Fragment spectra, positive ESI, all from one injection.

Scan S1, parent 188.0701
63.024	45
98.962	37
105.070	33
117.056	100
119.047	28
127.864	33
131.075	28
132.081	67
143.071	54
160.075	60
Composition C11H10NO2+; not identified further.
Peaks:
- 63.024: C5H3+
- 105.070: C8H9+ loss of C3HNO2
- 117.056: C8H7N+•
- 132.081: C9H10N+ loss of C2O2
- 160.075: C10H10NO+ loss of CO

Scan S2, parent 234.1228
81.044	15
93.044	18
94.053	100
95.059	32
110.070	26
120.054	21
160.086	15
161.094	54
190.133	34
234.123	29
C12H16N3O2+; most likely C12H15N3O2 as [M+H]+. No structure assigned.
Peaks:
- 81.044: C4H5N2+
- 93.044: C5H5N2+
- 94.053: C5H6N2+•
- 95.059: C5H7N2+
- 110.070: C5H8N3+
- 160.086: C9H10N3+ loss of C3H6O2
- 161.094: C9H11N3+•
- 190.133: C11H16N3+ loss of CO2
- 234.123: precursor

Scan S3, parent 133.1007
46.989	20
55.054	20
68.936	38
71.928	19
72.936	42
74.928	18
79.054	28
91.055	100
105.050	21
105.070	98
Composition C10H13+; not identified further.
Peaks:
- 55.054: C4H7+ loss of C6H6
- 79.054: C6H7+ loss of C4H6
- 91.055: C7H7+ loss of C3H6
- 105.070: C8H9+ loss of C2H4

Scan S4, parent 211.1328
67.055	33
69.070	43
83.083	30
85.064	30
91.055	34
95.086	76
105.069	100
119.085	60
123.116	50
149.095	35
Composition C12H19O3+; not identified further.
Possible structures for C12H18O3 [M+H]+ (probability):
- Jasmonic acid, CCC=CCC1C(=O)CCC1CC(=O)O 10%
- something else 90%
Peaks:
- 69.070: C5H9+
- 85.064: C5H9O+
- 91.055: C7H7+
- 95.086: C7H11+
- 105.069: C8H9+
- 119.085: C9H11+ loss of C3H8O3
- 123.116: C9H15+ loss of C3H4O3
- 149.095: C10H13O+ loss of C2H6O2

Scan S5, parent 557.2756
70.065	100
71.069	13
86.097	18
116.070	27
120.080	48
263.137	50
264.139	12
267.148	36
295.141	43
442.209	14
C32H37N4O5+; most likely C32H36N4O5 as [M+H]+. No structure assigned. Likely class: Polypeptides.
Possible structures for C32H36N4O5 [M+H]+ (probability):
- NC(Cc1ccccc1)C(=O)NC(Cc1ccccc1)C(=O)NC(Cc1ccccc1)C(=O)N1CCCC1C(=O)O (in silico) 15%
- something else 85%
Peaks:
- 70.065: C4H8N+
- 86.097: C5H12N+
- 116.070: C5H10NO2+
- 120.080: C8H10N+
- 267.148: C17H19N2O+
- 295.141: C15H21NO5+•

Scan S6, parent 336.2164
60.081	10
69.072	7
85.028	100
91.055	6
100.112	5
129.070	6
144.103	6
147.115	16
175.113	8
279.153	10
Composition C19H30NO4+; not identified further. Likely class: Fatty Acyls.
Peaks:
- 60.081: C3H10N+
- 85.028: C4H5O2+
- 91.055: C7H7+
- 100.112: C6H14N+
- 129.070: C10H9+

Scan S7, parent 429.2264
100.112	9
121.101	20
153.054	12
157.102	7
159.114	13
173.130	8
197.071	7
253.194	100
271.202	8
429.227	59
Composition C25H33O6+; not identified further.
Peaks:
- 121.101: C9H13+
- 153.054: C8H9O3+
- 157.102: C12H13+
- 253.194: C19H25+
- 429.227: precursor

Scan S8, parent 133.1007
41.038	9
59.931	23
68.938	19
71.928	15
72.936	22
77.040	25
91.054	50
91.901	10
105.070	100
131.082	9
Composition C10H13+; not identified further.
Peaks:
- 41.038: C3H5+ loss of C7H8
- 91.054: C7H7+ loss of C3H6
- 105.070: C8H9+ loss of C2H4

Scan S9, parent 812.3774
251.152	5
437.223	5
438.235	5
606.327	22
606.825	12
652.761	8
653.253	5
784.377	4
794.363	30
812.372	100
Not annotated.

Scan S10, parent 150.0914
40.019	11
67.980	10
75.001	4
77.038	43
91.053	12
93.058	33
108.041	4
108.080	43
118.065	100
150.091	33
C9H12NO+; most likely C9H11NO as [M+H]+. No structure assigned.
Possible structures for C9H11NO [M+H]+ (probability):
- 2`-Methylacetanilide, CC(=O)Nc1ccccc1C 13%
- 2-methoxy-1-phenylethanimine, COCC(=N)c1ccccc1 4%
- 4`-Methylacetanilide, CC(=O)Nc1ccc(C)cc1 4%
- something else 79%
Peaks:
- 77.038: C6H5+ loss of C3H7NO
- 91.053: C7H7+ loss of C2H5NO
- 93.058: C6H7N+•
- 108.080: C7H10N+ loss of C2H2O
- 118.065: C8H8N+ loss of CH4O
- 150.091: precursor

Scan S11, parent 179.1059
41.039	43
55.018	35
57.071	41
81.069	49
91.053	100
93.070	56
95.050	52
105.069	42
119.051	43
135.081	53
Composition C11H15O2+; not identified further.
Peaks:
- 41.039: C3H5+
- 55.018: C3H3O+
- 81.069: C6H9+ loss of C5H6O2
- 91.053: C7H7+ loss of C4H8O2
- 93.070: C7H9+ loss of C4H6O2
- 95.050: C6H7O+ loss of C5H8O
- 105.069: C8H9+ loss of C3H6O2

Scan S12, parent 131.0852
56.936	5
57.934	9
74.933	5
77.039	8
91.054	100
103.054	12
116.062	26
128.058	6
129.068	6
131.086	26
Composition C10H11+; not identified further.
Peaks:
- 77.039: C6H5+ loss of C4H6
- 91.054: C7H7+ loss of C3H4
- 103.054: C8H7+ loss of C2H4
- 116.062: C9H8+•
- 131.086: precursor

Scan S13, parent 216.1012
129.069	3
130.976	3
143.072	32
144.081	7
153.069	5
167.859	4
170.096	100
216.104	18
C13H14NO2+; most likely C13H13NO2 as [M+H]+. No structure assigned.
Possible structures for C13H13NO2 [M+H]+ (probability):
- 2-(naphthalen-2-ylamino)propanoic acid, CC(Nc1ccc2ccccc2c1)C(=O)O 21%
- something else 79%
Peaks:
- 143.072: C10H9N+•
- 144.081: C10H10N+ loss of C3H4O2
- 153.069: C12H9+ loss of CH5NO2
- 170.096: C12H12N+ loss of CH2O2
- 216.104: precursor

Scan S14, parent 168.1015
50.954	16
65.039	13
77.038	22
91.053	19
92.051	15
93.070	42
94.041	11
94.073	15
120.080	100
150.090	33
C9H14NO2+; most likely C9H13NO2 as [M+H]+. No structure assigned. Likely class: Pyridines and derivatives.
Possible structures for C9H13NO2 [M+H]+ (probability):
- (4-methoxy-3,5-dimethyl-2-pyridinyl)methanol, COc1c(C)cnc(CO)c1C 48%
- something else 52%
Peaks:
- 65.039: C5H5+
- 77.038: C6H5+ loss of C3H9NO2
- 93.070: C7H9+ loss of C2H5NO2
- 94.041: C6H6O+•
- 120.080: C8H10N+ loss of CH4O2
- 150.090: C9H12NO+ loss of H2O

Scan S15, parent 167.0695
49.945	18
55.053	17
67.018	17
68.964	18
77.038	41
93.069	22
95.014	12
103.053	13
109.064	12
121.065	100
C9H11O3+; most likely C9H10O3 as [M+H]+. No structure assigned.
Peaks:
- 55.053: C4H7+
- 67.018: C4H3O+
- 77.038: C6H5+ loss of C3H6O3
- 93.069: C7H9+ loss of C2H2O3
- 109.064: C7H9O+ loss of C2H2O2
- 121.065: C8H9O+ loss of CH2O2

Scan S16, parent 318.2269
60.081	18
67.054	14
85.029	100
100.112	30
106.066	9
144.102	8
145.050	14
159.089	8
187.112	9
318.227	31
Level 3: CAR 9:0;O | C16H31NO5 | [M+H]+.
Peaks:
- 60.081: C3H10N+
- 67.054: C5H7+
- 85.029: C4H5O2+
- 100.112: C6H14N+
- 106.066: C7H8N+
- 144.102: C7H14NO2+
- 187.112: C13H15O+
- 318.227: precursor

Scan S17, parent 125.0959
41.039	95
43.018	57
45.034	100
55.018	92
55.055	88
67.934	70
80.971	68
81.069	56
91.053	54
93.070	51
Composition C8H13O+; not identified further.
Peaks:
- 41.039: C3H5+ loss of C5H8O
- 43.018: C2H3O+ loss of C6H10
- 45.034: C2H5O+ loss of C6H8
- 55.018: C3H3O+ loss of C5H10
- 55.055: C4H7+ loss of C4H6O
- 81.069: C6H9+ loss of C2H4O
- 93.070: C7H9+ loss of CH4O

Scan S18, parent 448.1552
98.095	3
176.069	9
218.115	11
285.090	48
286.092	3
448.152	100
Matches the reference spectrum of Aripiprazole. Formula C23H27Cl2N3O2, ion [M+H]+, structure OC1=Nc2cc(OCCCCN3CCN(c4cccc(Cl)c4Cl)CC3)ccc2CC1. Belongs to Diazinanes.
Peaks:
- 285.090: C17H16ClNO+•
- 448.152: precursor

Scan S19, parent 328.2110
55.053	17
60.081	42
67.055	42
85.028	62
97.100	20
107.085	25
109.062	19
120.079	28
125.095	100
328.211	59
CAR 10:2;O, C17H29NO5, [M+H]+; acylcarnitine by its class-specific fragments. Only the carbons, unsaturation and extra oxygens of the chain are known.
Peaks:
- 55.053: C4H7+
- 60.081: C3H10N+
- 67.055: C5H7+
- 85.028: C4H5O2+
- 97.100: C7H13+
- 107.085: C8H11+
- 125.095: C8H13O+
- 328.211: precursor

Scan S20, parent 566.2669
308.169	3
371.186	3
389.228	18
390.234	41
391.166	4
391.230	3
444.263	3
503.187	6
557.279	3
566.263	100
Formula only (level 4): C32H32FN7O2, [M+H]+.
Peaks:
- 389.228: C27H30FO+
- 390.234: C25H29FN3+
- 566.263: precursor

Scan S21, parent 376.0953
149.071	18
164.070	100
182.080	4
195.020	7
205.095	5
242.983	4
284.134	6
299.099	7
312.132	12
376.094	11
C17H18N3O5S+; most likely C17H17N3O5S as [M+H]+. No structure assigned. Likely class: Benzimidazoles.
Possible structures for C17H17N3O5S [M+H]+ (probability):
- COc1ccc2nc(S(=O)Cc3ncc(C(=O)O)c(OC)c3C)[nH]c2c1 8%
- COc1ccc2nc(S(=O)(=O)Cc3ncc(C)c(OC)c3C=O)[nH]c2c1 (in silico) 5%
- something else 87%
Peaks:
- 149.071: C8H9N2O+
- 164.070: C9H10NO2+
- 182.080: C9H12NO3+
- 312.132: C17H18N3O3+ loss of O2S
- 376.094: precursor

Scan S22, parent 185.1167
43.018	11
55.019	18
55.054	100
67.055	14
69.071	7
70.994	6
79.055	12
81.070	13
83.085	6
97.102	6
Composition C10H17O3+; not identified further.
Peaks:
- 43.018: C2H3O+
- 55.019: C3H3O+
- 55.054: C4H7+
- 67.055: C5H7+
- 79.055: C6H7+
- 81.070: C6H9+
- 83.085: C6H11+
- 97.102: C7H13+ loss of C3H4O3

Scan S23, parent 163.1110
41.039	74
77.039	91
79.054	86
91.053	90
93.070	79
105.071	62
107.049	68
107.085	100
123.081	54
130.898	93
Composition C11H15O+; not identified further.
Possible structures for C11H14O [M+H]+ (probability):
- CC1=CC2=CC(=O)CCC2CC1 25%
- 2-[(1R)-cyclohepta-2,5-dien-1-yl]-3-ethenyloxirane, C=CC1OC1C1C=CCC=CC1 4%
- something else 71%
Peaks:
- 41.039: C3H5+
- 77.039: C6H5+ loss of C5H10O
- 79.054: C6H7+ loss of C5H8O
- 91.053: C7H7+ loss of C4H8O
- 93.070: C7H9+ loss of C4H6O
- 105.071: C8H9+ loss of C3H6O
- 107.049: C7H7O+ loss of C4H8
- 107.085: C8H11+ loss of C3H4O

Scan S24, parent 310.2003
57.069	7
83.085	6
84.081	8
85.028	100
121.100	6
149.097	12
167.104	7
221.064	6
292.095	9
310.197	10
Composition C17H28NO4+; not identified further. Likely class: Fatty Acyls.
Peaks:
- 57.069: C4H9+
- 83.085: C6H11+
- 84.081: C5H10N+
- 85.028: C4H5O2+
- 121.100: C9H13+
- 149.097: C10H13O+

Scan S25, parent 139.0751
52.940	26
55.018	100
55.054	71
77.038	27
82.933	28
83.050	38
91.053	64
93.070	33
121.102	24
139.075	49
Composition C8H11O2+; not identified further.
Peaks:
- 55.018: C3H3O+ loss of C5H8O
- 55.054: C4H7+ loss of C4H4O2
- 77.038: C6H5+ loss of C2H6O2
- 91.053: C7H7+ loss of CH4O2
- 93.070: C7H9+ loss of CH2O2
- 139.075: precursor

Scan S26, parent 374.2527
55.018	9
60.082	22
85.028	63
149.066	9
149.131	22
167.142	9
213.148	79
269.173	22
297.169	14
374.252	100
CAR 12:1;O2, C19H35NO6, [M+H]+; acylcarnitine by its class-specific fragments.
Peaks:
- 55.018: C3H3O+
- 85.028: C4H5O2+
- 167.142: C11H19O+
- 213.148: C12H21O3+
- 297.169: C16H25O5+ loss of C3H11NO
- 374.252: precursor

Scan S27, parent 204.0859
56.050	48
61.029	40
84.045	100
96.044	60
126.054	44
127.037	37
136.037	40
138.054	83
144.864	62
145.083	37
Composition C8H14NO5+; not identified further.
Possible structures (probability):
- N-acetylglucosamine, CC(=O)NC1C(O)OC(CO)C(O)C1O as [M+H-H2O]+ 10%
- 2-Acetamidoglucal, CC(=O)NC1=COC(CO)C(O)C1O as [M+H]+ 4%
- CC1=NC2C(O1)OC(CO)C(O)C2O as [M+H]+ 4%
- something else 82%
Peaks:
- 56.050: C3H6N+
- 61.029: C2H5O2+
- 84.045: C4H6NO+
- 96.044: C5H6NO+
- 126.054: C6H8NO2+ loss of C2H6O3
- 138.054: C7H8NO2+ loss of CH6O3

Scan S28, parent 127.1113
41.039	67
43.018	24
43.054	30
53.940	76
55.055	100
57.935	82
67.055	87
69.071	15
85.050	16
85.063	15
Composition C8H15O+; not identified further.
Possible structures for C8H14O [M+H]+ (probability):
- 2-ethyl-2-hexenal, CCCC=C(C=O)CC 11%
- 2-Ethylidenehexanal, CC=C(C=O)CCCC 8%
- sulcatone, CC(=O)CCC=C(C)C 8%
- something else 73%
Peaks:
- 41.039: C3H5+ loss of C5H10O
- 43.018: C2H3O+ loss of C6H12
- 43.054: C3H7+ loss of C5H8O
- 55.055: C4H7+ loss of C4H8O
- 67.055: C5H7+ loss of C3H8O
- 69.071: C5H9+ loss of C3H6O

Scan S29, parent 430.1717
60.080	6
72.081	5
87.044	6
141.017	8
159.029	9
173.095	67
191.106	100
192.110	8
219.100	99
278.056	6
C19H28NO10+; most likely C19H24O10 as [M+NH4]+. No structure assigned.
Possible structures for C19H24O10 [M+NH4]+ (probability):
- CC(Cc1ccc(C(C)C(=O)OC2OC(C(=O)O)C(O)C(O)C2O)cc1)C(=O)O 35%
- CC(Cc1ccc(C(C)C(=O)O)cc1)C(=O)OC1OC(C(=O)O)C(O)C(O)C1O (in silico) 4%
- something else 61%
Peaks:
- 87.044: C4H7O2+
- 141.017: C6H5O4+
- 159.029: C6H7O5+
- 173.095: C12H13O+
- 191.106: C12H15O2+
- 219.100: C13H15O3+

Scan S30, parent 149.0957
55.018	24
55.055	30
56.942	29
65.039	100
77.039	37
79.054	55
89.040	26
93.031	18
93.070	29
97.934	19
Composition C10H13O+; not identified further.
Peaks:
- 55.018: C3H3O+ loss of C7H10
- 55.055: C4H7+ loss of C6H6O
- 65.039: C5H5+ loss of C5H8O
- 77.039: C6H5+ loss of C4H8O
- 79.054: C6H7+ loss of C4H6O
- 93.070: C7H9+ loss of C3H4O

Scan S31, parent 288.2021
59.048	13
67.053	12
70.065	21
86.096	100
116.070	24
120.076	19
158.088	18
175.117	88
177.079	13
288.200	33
Composition C12H26N5O3+; not identified further. Likely class: Carboxylic acids and derivatives. May be an in-source fragment.
Peaks:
- 59.048: C3H7O+
- 70.065: C4H8N+
- 86.096: C5H12N+
- 116.070: C5H10NO2+
- 120.076: C3H10N3O2+
- 288.200: precursor

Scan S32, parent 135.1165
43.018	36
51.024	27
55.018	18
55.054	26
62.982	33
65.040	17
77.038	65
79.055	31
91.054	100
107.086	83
Composition C10H15+; not identified further.
Peaks:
- 51.024: C4H3+ loss of C6H12
- 55.054: C4H7+ loss of C6H8
- 77.038: C6H5+ loss of C4H10
- 79.055: C6H7+ loss of C4H8
- 91.054: C7H7+ loss of C3H8
- 107.086: C8H11+ loss of C2H4

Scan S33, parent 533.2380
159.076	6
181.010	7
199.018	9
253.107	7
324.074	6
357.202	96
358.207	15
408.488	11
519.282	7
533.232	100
Unassigned.

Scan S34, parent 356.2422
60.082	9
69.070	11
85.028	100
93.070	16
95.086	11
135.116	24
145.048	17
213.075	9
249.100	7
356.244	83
Composition C19H34NO5+; not identified further. Likely class: Fatty Acyls.
Peaks:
- 69.070: C5H9+
- 85.028: C4H5O2+
- 93.070: C7H9+
- 95.086: C7H11+
- 135.116: C10H15+
- 213.075: C10H13O5+
- 356.244: precursor

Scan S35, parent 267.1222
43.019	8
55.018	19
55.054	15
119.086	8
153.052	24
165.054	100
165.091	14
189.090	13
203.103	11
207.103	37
Composition C14H19O5+; not identified further.
Peaks:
- 55.018: C3H3O+
- 55.054: C4H7+
- 119.086: C9H11+
- 165.054: C9H9O3+
- 165.091: C10H13O2+
- 189.090: C12H13O2+ loss of C2H6O3

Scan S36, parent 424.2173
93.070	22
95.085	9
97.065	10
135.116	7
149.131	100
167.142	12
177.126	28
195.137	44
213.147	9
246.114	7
C18H34NO10+; most likely C18H30O10 as [M+NH4]+. No structure assigned.
Peaks:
- 93.070: C7H9+
- 95.085: C7H11+
- 97.065: C6H9O+
- 135.116: C10H15+
- 149.131: C11H17+
- 167.142: C11H19O+
- 195.137: C12H19O2+
- 213.147: C12H21O3+

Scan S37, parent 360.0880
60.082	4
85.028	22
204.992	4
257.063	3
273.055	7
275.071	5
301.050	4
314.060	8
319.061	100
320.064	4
No confident match or formula.

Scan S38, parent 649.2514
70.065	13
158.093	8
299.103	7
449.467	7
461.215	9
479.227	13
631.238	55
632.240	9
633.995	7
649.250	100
Formula C31H33FN8O7 ([M+H]+), rings plus double bonds: 19. No structure assigned.
Peaks:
- 70.065: C4H8N+
- 631.238: C31H32FN8O6+ loss of H2O
- 649.250: precursor

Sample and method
Organism or sample type: Homo sapiens
MS platform: 6545 Q-TOF LC/MS
Dataset: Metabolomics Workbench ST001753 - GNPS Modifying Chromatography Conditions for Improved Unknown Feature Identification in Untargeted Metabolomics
